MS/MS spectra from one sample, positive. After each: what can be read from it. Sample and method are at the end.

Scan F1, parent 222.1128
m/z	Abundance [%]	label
58.0656	54	C3H8N+
91.0544	14	C7H7+
93.0700	17	C7H9+
119.0494	54	C8H7O+
121.0651	15	C8H9O+
135.0444	17	C8H7O2+
165.0550	22	C9H9O3+
178.1230	50	C11H16NO+
194.0565	20
222.1127	100	C12H16NO3+ (precursor)
Call: The ion is C12H16NO3+. RT = 1.6 min

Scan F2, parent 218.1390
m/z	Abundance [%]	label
99.0442	27	C5H7O2+
123.0807	6	C8H11O+
125.0600	4
127.0756	6	C7H11O2+
137.0965	6	C9H13O+
141.0913	5	C8H13O2+
155.1069	13	C9H15O2+
165.0912	23	C10H13O2+
183.1020	100	C10H15O3+
184.1053	13
Call: Ion C10H20NO4+, likely [M+NH4]+ of C10H16O4; structure open. RT = 1.7 min.
Possible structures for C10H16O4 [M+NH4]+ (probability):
6,9-dioxo-decanoic acid, CC(=O)CCC(=O)CCCCC(=O)O 18%
other 82%

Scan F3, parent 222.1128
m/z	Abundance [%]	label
58.0656	49	C3H8N+
91.0543	15	C7H7+
93.0700	12	C7H9+
119.0494	46	C8H7O+
135.0445	13	C8H7O2+
163.0394	14	C9H7O3+
165.0550	17	C9H9O3+
178.1229	42	C11H16NO+
206.0815	11	C11H12NO3+
222.1128	100	C12H16NO3+ (precursor)
Call: The ion is C12H16NO3+. RT = 1.5 min

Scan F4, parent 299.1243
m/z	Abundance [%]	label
87.0442	23	C4H7O2+
134.0967	15	C9H12N+
178.0866	35	C10H12NO2+
194.0817	54	C10H12NO3+
221.0923	46	C11H13N2O3+
222.0763	100	C11H12NO4+
236.0920	29	C12H14NO4+
239.1028	33	C11H15N2O4+
246.0763	45	C13H12NO4+
264.0869	89	C13H14NO5+
Call: Ion formula probably C13H19N2O6+. RT = 0.9 min.
Possible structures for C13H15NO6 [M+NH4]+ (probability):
O=C(O)CCc1cc(O)c2n(c1=O)C(C(=O)O)CCC2 16%
other 84%

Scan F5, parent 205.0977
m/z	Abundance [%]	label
99.0442	9
125.0602	8
144.0812	12	C10H10N+
146.0604	78	C9H8NO+
147.0638	7
169.0862	13
178.0501	24
188.0711	100	C11H10NO2+
189.0745	12
205.0976	9	C11H13N2O2+ (precursor)
Call: [M+H]+ of C11H12N2O2. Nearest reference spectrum Tryptophan, NC(Cc1c[nH]c2ccccc12)C(=O)O; the fit is partial, so an isomer is as likely. Ambiguous: O=C(O)CNCc1c[nH]c2ccccc12 fits too. RT = 1.3 min

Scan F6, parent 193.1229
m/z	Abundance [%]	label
57.0340	7	C3H5O+
58.0656	8
59.0496	100	C3H7O+
89.0599	8
91.0543	11	C7H7+
106.0653	7
133.1015	14	C10H13+
135.0444	24	C8H7O2+
135.0808	22	C9H11O+
148.0759	11
Call: The ion is C12H17O2+. RT = 2.3 min.
Possible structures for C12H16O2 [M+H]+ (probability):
4-Methyl-2-(1-phenylethyl)-1,3-dioxolane, CC1COC(C(C)c2ccccc2)O1 18%
other 82%

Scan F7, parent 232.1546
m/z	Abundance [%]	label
80.0497	9	C5H6N+
110.0966	12	C7H12N+
111.0806	12	C7H11O+
138.0918	45	C8H12NO+
139.0757	24	C8H11O2+
156.1021	33	C8H14NO2+
167.0704	10
170.1178	100	C9H16NO2+
172.1334	14	C9H18NO2+
188.1285	28	C9H18NO3+
Call: The ion is C11H22NO4+. RT = 2.3 min

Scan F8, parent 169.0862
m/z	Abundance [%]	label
81.0701	40	C6H9+
95.0856	36	C7H11+
107.0856	18	C8H11+
109.0650	100	C7H9O+
111.0442	36	C6H7O2+
123.0807	73	C8H11O+
128.0195	20
141.0914	59	C8H13O2+
151.0756	19	C9H11O2+
169.0860	29	C9H13O3+ (precursor)
Call: The ion is C9H13O3+. RT = 2.2 min

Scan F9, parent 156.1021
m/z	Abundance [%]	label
69.0703	25	C5H9+
95.0856	19	C7H11+
97.0649	20	C6H9O+
110.0602	10	C6H8NO+
110.0966	7	C7H12N+
111.0806	11	C7H11O+
126.0916	10	C7H12NO+
138.0917	15	C8H12NO+
139.0757	11	C8H11O2+
156.1021	100	C8H14NO2+ (precursor)
Call: The ion is C8H14NO2+. RT = 2.3 min

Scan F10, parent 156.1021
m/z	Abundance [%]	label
69.0702	28	C5H9+
72.0811	21	C4H10N+
93.0700	14	C7H9+
95.0856	26	C7H11+
97.0649	26	C6H9O+
111.0806	14	C7H11O+
125.0028	16
138.0918	16	C8H12NO+
139.0757	18	C8H11O2+
156.1021	100	C8H14NO2+ (precursor)
Call: The ion is C8H14NO2+. RT = 2.1 min

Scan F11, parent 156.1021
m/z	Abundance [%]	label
69.0703	24	C5H9+
93.0701	15	C7H9+
95.0856	22	C7H11+
97.0649	30	C6H9O+
99.0441	17	C5H7O2+
106.9921	17
111.0806	14	C7H11O+
125.0028	22
138.0917	24	C8H12NO+
156.1021	100	C8H14NO2+ (precursor)
Call: Ion C8H14NO2+, likely [M+H]+ of C8H13NO2; structure open. RT = 1.7 min

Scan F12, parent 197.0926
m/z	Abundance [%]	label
68.0498	5	C4H6N+
87.0442	11	C4H7O2+
136.0761	100	C8H10NO+
137.0794	9
151.0869	6	C8H11N2O+
154.0865	25	C8H12NO2+
162.0551	17	C9H8NO2+
179.0817	8	C9H11N2O2+
180.0659	8	C9H10NO3+
197.0927	14	C9H13N2O3+ (precursor)
Call: Ion C9H13N2O3+, likely [M+H]+ of C9H12N2O3; structure open. RT = 1.1 min.
Possible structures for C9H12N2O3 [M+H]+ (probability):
NC(=O)c1ccn(CCCC(=O)O)c1 (in silico) 10%
NC(=O)c1cccn1CCCC(=O)O (in silico) 4%
other 86%

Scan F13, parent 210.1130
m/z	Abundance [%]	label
87.0443	15	C4H7O2+
96.0445	11	C5H6NO+
105.0337	41	C7H5O+
149.0601	72	C9H9O2+
151.0755	15	C9H11O2+
164.0708	9	C9H10NO2+
164.1072	13	C10H14NO+
167.0705	36	C9H11O3+
192.1026	14	C11H14NO2+
210.1130	100	C11H16NO3+ (precursor)
Call: The ion is C11H16NO3+. RT = 1.9 min

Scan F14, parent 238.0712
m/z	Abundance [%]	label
68.0498	6	C4H6N+
84.0446	25	C4H6NO+
89.0598	17
114.0552	52	C5H8NO2+
133.0863	7
142.0502	100	C6H8NO3+
143.0536	7
164.0707	16	C9H10NO2+
192.0660	10	C10H10NO3+
238.0712	7	C11H12NO5+ (precursor)
Call: The ion is C11H12NO5+. RT = 1.1 min

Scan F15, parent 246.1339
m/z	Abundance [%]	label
71.0859	5	C5H11+
86.0238	41	C3H4NO2+
99.0806	5	C6H11O+
102.0551	8	C4H8NO2+
104.0344	8	C3H6NO3+
132.0295	100	C4H6NO4+
133.0329	4
200.1287	11	C10H18NO3+
213.1122	4
246.1337	5	C11H20NO5+ (precursor)
Call: Ion C11H20NO5+, likely [M+H]+ of C11H19NO5; structure open. Likely class: Carboxylic acids and derivatives. RT = 2.0 min.
Possible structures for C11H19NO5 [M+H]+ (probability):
CCCCCC(=O)CC(NCC(=O)O)C(=O)O (in silico) 21%
other 79%

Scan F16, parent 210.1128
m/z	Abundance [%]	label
69.0702	4	C5H9+
73.0287	3	C3H5O2+
73.0651	3	C4H9O+
95.0605	7
96.0445	35	C5H6NO+
105.0337	6	C7H5O+
149.0599	11	C9H9O2+
192.1022	2	C11H14NO2+
193.0978	3
210.1128	100	C11H16NO3+ (precursor)
Call: The ion is C11H16NO3+. RT = 1.7 min

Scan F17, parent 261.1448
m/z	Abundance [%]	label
84.0446	36	C4H6NO+
86.0966	100	C5H12N+
87.0999	5
130.0503	17	C5H8NO3+
132.1023	75	C6H14NO2+
133.1056	6
198.1129	15	C10H16NO3+
202.1443	5
244.1181	14	C11H18NO5+
261.1448	17	C11H21N2O5+ (precursor)
Call: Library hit: gamma-Glutamylleucine; C11H20N2O5; [M+H]+; CC(C)CC(N=C(O)CCC(N)C(=O)O)C(=O)O. Stereochemistry is not determined. RT = 1.2 min

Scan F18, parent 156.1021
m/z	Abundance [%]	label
69.0703	27	C5H9+
95.0856	20	C7H11+
97.0649	38	C6H9O+
106.9921	11
110.0602	11	C6H8NO+
111.0807	17	C7H11O+
126.0916	11	C7H12NO+
138.0918	16	C8H12NO+
139.0758	13	C8H11O2+
156.1021	100	C8H14NO2+ (precursor)
Call: The ion is C8H14NO2+. RT = 1.4 min

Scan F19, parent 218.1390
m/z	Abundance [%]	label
87.0443	42	C4H7O2+
90.0550	50	C3H8NO2+
137.0602	68	C8H9O2+
154.1230	38	C9H16NO+
155.1070	33	C9H15O2+
156.1021	100	C8H14NO2+
167.1069	33
172.1334	40	C9H18NO2+
174.1128	65	C8H16NO3+
183.1021	36	C10H15O3+
Call: The ion is C10H20NO4+. RT = 1.5 min

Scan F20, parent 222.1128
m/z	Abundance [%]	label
58.0656	49	C3H8N+
91.0543	16	C7H7+
93.0699	15	C7H9+
119.0494	49	C8H7O+
121.0650	9	C8H9O+
135.0444	14	C8H7O2+
136.0761	9	C8H10NO+
165.0549	15	C9H9O3+
178.1229	49	C11H16NO+
222.1128	100	C12H16NO3+ (precursor)
Call: The ion is C12H16NO3+. RT = 1.8 min

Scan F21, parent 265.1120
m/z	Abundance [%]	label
72.0811	2
81.0450	3
96.0445	3
120.0811	61	C8H10N+
121.0844	6
122.0716	100	C6H8N3+
123.0749	7
144.0481	25	C6H10NOS+
219.1492	2
265.1127	2	C12H17N4OS+ (precursor)
Call: The ion is C12H17N4OS+. RT = 1.7 min

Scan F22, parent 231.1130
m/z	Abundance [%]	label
130.0654	17	C9H8N+ indolylmethyl (quinolinium)
144.0811	7	C10H10N+
146.0603	10	C9H8NO+
154.0653	6	C11H8N+
158.0965	100	C11H12N+
159.0998	12
168.0809	16	C12H10N+
188.0710	30	C11H10NO2+
214.0866	30	C13H12NO2+
231.1129	19	C13H15N2O2+ (precursor)
Call: Tetrahydroharman-3-carboxylic acid, C13H14N2O2, [M+H]+, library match (level 2). SMILES CC1NC(C(=O)O)Cc2c1[nH]c1ccccc21. RT = 2.2 min

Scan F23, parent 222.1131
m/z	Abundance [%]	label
58.0657	34	C3H8N+
93.0700	14	C7H9+
119.0495	36	C8H7O+
120.0811	51	C8H10N+
148.0760	15	C9H10NO+
166.0865	37	C9H12NO2+
176.0711	16	C10H10NO2+
178.1230	38	C11H16NO+
194.0816	19	C10H12NO3+
222.1128	100	C12H16NO3+ (precursor)
Call: The ion is C12H16NO3+. RT = 1.1 min

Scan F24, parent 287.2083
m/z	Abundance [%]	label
70.0655	25	C4H8N+
90.9768	9
115.0868	10	C5H11N2O+
116.0708	83	C5H10NO2+
117.0742	9
143.1181	15	C7H15N2O+
144.0659	6	C6H10NO3+
200.1287	21	C10H18NO3+
203.1505	12	C8H19N4O2+
287.2081	100	C13H27N4O3+ (precursor)
Call: Ion C13H27N4O3+, likely [M+H]+ of C13H26N4O3; structure open. RT = 1.8 min.
Possible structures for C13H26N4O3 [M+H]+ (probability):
CCCCC(=O)NC(CCCNC(=NC)NC)C(=O)O (in silico) 10%
other 90%

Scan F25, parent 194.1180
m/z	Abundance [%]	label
58.0656	7	C3H8N+
70.0655	12	C4H8N+
89.0599	37
121.0287	21	C7H5O2+
124.0396	9	C6H6NO2+
133.0861	8
135.0444	25	C8H7O2+
149.1075	13
178.0501	7
194.1181	100	C11H16NO2+ (precursor)
Call: The ion is C11H16NO2+. RT = 1.0 min

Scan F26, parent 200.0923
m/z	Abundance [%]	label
95.0492	9	C6H7O+
126.0917	20	C7H12NO+
128.9510	9
154.0865	100	C8H12NO2+
155.0640	8
155.0705	10	C8H11O3+
155.0897	8
182.0816	13	C9H12NO3+
183.0591	12
200.0923	14	C9H14NO4+ (precursor)
Call: The ion is C9H14NO4+. RT = 1.4 min

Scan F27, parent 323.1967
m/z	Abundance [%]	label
84.0809	71	C5H10N+
107.0493	68	C7H7O+
126.0552	14	C6H8NO2+
129.1025	52	C6H13N2O+
130.0866	61	C6H12NO2+
147.1130	15	C6H15N2O2+
199.1448	10	C10H19N2O2+
217.1549	100	C10H21N2O3+
218.1584	10
323.1966	49	C17H27N2O4+ (precursor)
Call: Ion C17H27N2O4+, likely [M+H]+ of C17H26N2O4; structure open. RT = 2.1 min.
Possible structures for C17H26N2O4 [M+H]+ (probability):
CCCC(=O)NC(CCCCNCc1ccccc1O)C(=O)O (in silico) 20%
other 80%

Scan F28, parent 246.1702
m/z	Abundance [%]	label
60.0813	23
74.0604	21
125.0601	38	C7H9O2+
146.0604	34
165.0913	43	C10H13O2+
167.1069	33	C10H15O2+
183.1020	100	C10H15O3+
188.0711	56
200.1287	35	C10H18NO3+
211.0968	20
Call: The ion is C12H24NO4+. RT = 1.7 min

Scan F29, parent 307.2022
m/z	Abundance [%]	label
70.0655	13	C4H8N+
84.0810	26	C5H10N+
86.0966	9	C5H12N+
94.0652	18	C6H8N+
96.0445	11	C5H6NO+
114.0553	12	C5H8NO2+
116.0709	18	C5H10NO2+
130.0866	31	C6H12NO2+
223.1443	8	C12H19N2O2+
307.2019	100	C17H27N2O3+ (precursor)
Call: Ion C17H27N2O3+, likely [M+H]+ of C17H26N2O3; structure open. RT = 1.9 min

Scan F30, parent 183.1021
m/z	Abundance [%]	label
93.0700	32	C7H9+
95.0856	31	C7H11+
97.0650	34	C6H9O+
99.0442	100	C5H7O2+
113.9639	29
123.0807	47	C8H11O+
125.0600	71	C7H9O2+
137.0965	45	C9H13O+
165.0913	64	C10H13O2+
183.1020	56	C10H15O3+ (precursor)
Call: The ion is C10H15O3+. RT = 1.8 min

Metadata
Species: Homo sapiens
MS platform: Q Exactive
Study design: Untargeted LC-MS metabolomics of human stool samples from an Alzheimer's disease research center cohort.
Run details: material: stool
Project: U19 Stanford ADRC Samples
